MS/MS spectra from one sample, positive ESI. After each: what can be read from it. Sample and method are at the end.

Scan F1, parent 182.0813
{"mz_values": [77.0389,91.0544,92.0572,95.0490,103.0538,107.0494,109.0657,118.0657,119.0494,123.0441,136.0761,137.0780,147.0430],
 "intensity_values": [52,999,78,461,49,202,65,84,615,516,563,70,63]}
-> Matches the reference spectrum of Tyrosine. Formula C9H11NO3, ion [M+H]+, structure NC(Cc1ccc(O)cc1)C(=O)O. Belongs to Organic acids and derivatives > Carboxylic acids and derivatives. Observed at 0.3 min.
Peak formulas, by exact mass: 77.0389: C6H5+ phenyl; 91.0544: C7H7+ benzyl/tropylium; 95.0490: C6H7O+ (piece *c1ccc(O)cc1); 103.0538: C8H7+ (CH5NO3 lost); 107.0494: C7H7O+ hydroxybenzyl; 109.0657: C7H9O+ (piece *Cc1ccc(O)cc1); 118.0657: C8H8N+ (CH2O2 + H2O lost); 119.0494: C8H7O+ (CH5NO2 lost); 123.0441: C7H7O2+ (C2H5NO lost); 136.0761: C8H10NO+ tyrosine immonium; 147.0430: C9H7O2+ (H2O + NH3 lost)

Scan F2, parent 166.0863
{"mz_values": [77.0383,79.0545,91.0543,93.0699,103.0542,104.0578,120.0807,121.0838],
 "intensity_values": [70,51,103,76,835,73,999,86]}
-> C9H11NO2, seen as [M+H]+. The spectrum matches Phenylalanine, NC(Cc1ccccc1)C(=O)O (MSI level 2). Compound class: Organic acids and derivatives / Carboxylic acids and derivatives. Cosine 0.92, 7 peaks. Observed at 0.6 min.
Peak formulas, by exact mass: 79.0545: C6H7+ (piece *c1ccccc1); 91.0543: C7H7+ benzyl/tropylium; 93.0699: C7H9+ (piece *Cc1ccccc1); 103.0542: C8H7+ (CH5NO2 lost); 120.0807: C8H10N+ phenylalanine immonium

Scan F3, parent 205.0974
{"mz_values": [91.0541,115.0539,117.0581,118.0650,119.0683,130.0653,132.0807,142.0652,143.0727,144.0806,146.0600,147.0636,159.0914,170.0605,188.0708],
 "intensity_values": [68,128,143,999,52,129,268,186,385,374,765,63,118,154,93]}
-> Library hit: Tryptophan; C11H12N2O2; [M+H]+; C(N)(Cc1c[nH]c2ccccc12)C(=O)O. Belongs to Organoheterocyclic compounds / Indoles and derivatives. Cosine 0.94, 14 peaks. Observed at 1.3 min.
Peak formulas, by exact mass: 91.0541: C7H7+; 115.0539: C9H7+ (C2H6N2O2 lost); 117.0581: C8H7N+•; 118.0650: C8H8N+ (piece *c1c[nH]c2ccccc12); 130.0653: C9H8N+ indolylmethyl (quinolinium); 132.0807: C9H10N+ (piece *Cc1c[nH]c2ccccc12); 142.0652: C10H8N+ (CH5NO2 lost); 143.0727: C10H9N+•; 144.0806: C10H10N+ (CH3NO2 lost); 146.0600: C9H8NO+ (C2H5NO lost); 159.0914: C10H11N2+ tryptophan immonium; 170.0605: C11H8NO+ (H2O + NH3 lost); 188.0708: C11H10NO2+ (NH3 lost)

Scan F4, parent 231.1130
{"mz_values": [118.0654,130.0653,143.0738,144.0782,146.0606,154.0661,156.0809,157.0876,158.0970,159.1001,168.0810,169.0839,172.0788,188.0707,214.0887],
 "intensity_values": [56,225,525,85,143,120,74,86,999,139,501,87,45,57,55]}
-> Putatively Tetrahydroharman-3-carboxylic acid (C13H14N2O2, [M+H]+): CC1NC(C(=O)O)Cc2c1[nH]c1ccccc21. Observed at 2.7 min.
Peak formulas, by exact mass: 118.0654: C8H8N+; 130.0653: C9H8N+ indolylmethyl (quinolinium); 143.0738: C10H9N+•; 146.0606: C9H8NO+ (C4H7NO lost); 156.0809: C11H10N+ (C2H5NO2 lost); 158.0970: C11H12N+ (C2H3NO2 lost); 168.0810: C12H10N+ (CH5NO2 lost); 188.0707: C11H10NO2+ (C2H5N lost)

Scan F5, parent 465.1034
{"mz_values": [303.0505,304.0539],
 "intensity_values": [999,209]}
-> Ion formula C21H21O12+; adduct and structure open. Estimated probability 1.00. Observed at 3.0 min.
Peak formulas, by exact mass: 303.0505: C15H11O7+

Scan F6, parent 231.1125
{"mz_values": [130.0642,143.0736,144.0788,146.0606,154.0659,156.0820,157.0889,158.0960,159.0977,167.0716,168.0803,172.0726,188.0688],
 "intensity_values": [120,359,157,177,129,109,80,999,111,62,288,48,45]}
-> Level 2: Tetrahydroharman-3-carboxylic acid | C13H14N2O2 | [M+H]+ | CC1NC(C(=O)O)Cc2c1[nH]c1ccccc21. Class: Harmala alkaloids. Observed at 3.2 min.
Peak formulas, by exact mass: 130.0642: C9H8N+ indolylmethyl (quinolinium); 143.0736: C10H9N+•; 146.0606: C9H8NO+ (C4H7NO lost); 154.0659: C11H8N+ (C2H7NO2 lost); 158.0960: C11H12N+ (C2H3NO2 lost); 168.0803: C12H10N+ (CH5NO2 lost)

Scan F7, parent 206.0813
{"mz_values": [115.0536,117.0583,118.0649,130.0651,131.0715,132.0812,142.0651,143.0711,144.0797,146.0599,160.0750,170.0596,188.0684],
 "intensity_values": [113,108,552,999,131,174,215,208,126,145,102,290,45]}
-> [M+H]+ of Indolelactic acid (C11H11NO3); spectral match. O=C(O)C(O)Cc1c[nH]c2ccccc12. Observed at 3.5 min.
Peak formulas, by exact mass: 115.0536: C9H7+ (C2H5NO3 lost); 118.0649: C8H8N+ (piece *c1c[nH]c2ccccc12); 130.0651: C9H8N+ indolylmethyl (quinolinium); 132.0812: C9H10N+ (piece *Cc1c[nH]c2ccccc12); 142.0651: C10H8N+ (CH2O2 + H2O lost); 146.0599: C9H8NO+ (C2H4O2 lost); 160.0750: C10H10NO+ (CH2O2 lost); 170.0596: C11H8NO+ (2 H2O lost)

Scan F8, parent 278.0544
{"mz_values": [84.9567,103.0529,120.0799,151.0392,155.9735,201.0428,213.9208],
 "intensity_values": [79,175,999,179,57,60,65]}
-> No confident match or formula. Observed at 3.7 min.

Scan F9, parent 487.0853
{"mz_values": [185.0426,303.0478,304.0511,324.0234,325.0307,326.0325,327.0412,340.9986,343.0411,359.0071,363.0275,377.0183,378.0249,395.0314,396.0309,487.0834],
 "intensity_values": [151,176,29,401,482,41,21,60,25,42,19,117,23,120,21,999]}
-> Hyperoside, O=c1c(OC2OC(CO)C(O)C(O)C2O)c(-c2ccc(O)c(O)c2)oc2cc(O)cc(O)c12 or a close isomer (C21H20O12, [M+Na]+). Likely class: Flavonoids. Estimated probability 0.93. Observed at 4.0 min.
Peak formulas, by exact mass: 185.0426: C6H10NaO5+; 303.0478: C13H12NaO7+; 324.0234: C15H9NaO7+•; 325.0307: C15H10NaO7+; 343.0411: C15H12NaO8+; 487.0834: C21H20NaO12+ (precursor)
Possible structures for C21H20O12 [M+Na]+ (probability): Hyperoside, O=c1c(OC2OC(CO)C(O)C(O)C2O)c(-c2ccc(O)c(O)c2)oc2cc(O)cc(O)c12: 0.40; Spiraeoside, O=c1c(O)c(-c2ccc(OC3OC(CO)C(O)C(O)C3O)c(O)c2)oc2cc(O)cc(O)c12: 0.04; not listed: 0.56

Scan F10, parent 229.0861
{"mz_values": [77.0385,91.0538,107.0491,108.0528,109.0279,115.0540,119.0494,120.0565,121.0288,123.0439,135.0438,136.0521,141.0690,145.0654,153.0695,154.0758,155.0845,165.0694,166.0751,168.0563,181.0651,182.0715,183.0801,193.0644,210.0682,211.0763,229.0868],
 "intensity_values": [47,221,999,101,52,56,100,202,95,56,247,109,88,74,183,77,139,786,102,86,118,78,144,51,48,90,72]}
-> Ion formula C14H13O3+; adduct and structure open. Likely class: Stilbenes. Estimated probability 1.00. Observed at 4.2 min.
Peak formulas, by exact mass: 77.0385: C6H5+; 91.0538: C7H7+; 107.0491: C7H7O+; 109.0279: C6H5O2+; 115.0540: C9H7+; 119.0494: C8H7O+; 120.0565: C8H8O+•; 121.0288: C7H5O2+; 123.0439: C7H7O2+; 135.0438: C8H7O2+ (C6H6O lost); 136.0521: C8H8O2+•; 141.0690: C11H9+ (C3H4O3 lost); 145.0654: C10H9O+ (C4H4O2 lost); 153.0695: C12H9+ (C2H4O3 lost); 155.0845: C12H11+ (C2H2O3 lost); 165.0694: C13H9+ (CH2O2 + H2O lost); 181.0651: C13H9O+ (CH4O2 lost); 183.0801: C13H11O+ (CH2O2 lost); 193.0644: C14H9O+ (2 H2O lost); 229.0868: C14H13O3+ (precursor)

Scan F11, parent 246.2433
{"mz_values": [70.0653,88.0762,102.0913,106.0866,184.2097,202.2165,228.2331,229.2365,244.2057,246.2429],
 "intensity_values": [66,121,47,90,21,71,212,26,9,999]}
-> Ion formula C14H32NO2+; adduct and structure open. Estimated probability 1.00. Observed at 5.1 min.
Peak formulas, by exact mass: 202.2165: C12H28NO+ (C2H4O lost); 228.2331: C14H30NO+ (H2O lost); 246.2429: C14H32NO2+ (precursor)

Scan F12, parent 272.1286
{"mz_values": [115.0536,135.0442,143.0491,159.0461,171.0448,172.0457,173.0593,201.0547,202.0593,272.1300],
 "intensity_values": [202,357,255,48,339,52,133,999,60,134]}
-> Level 2: Piperyline | C16H17NO3 | [M+H]+ | O=C(C=CC=Cc1ccc2c(c1)OCO2)N1CCCC1 Regioisomers cannot be ruled out by MS2. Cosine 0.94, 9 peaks. Observed at 5.7 min.
Peak formulas, by exact mass: 115.0536: C9H7+; 135.0442: C8H7O2+; 143.0491: C10H7O+; 171.0448: C11H7O2+; 173.0593: C11H9O2+ (piece *C=CC=Cc1ccc2c(c1)OCO2); 201.0547: C12H9O3+ (piece *C(=O)C=CC=Cc1ccc2c(c1)OCO2); 272.1300: C16H18NO3+ (precursor)

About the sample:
Source given for the study: food metagenome
MS platform: maXis
Study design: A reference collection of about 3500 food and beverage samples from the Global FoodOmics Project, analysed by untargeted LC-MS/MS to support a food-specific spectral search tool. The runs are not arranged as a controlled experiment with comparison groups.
Material: food and beverage
Extract: ethanol
Method: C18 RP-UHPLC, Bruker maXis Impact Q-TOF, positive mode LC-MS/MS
Title: Global Foodomics dataset 3500
Tags: food
Accession: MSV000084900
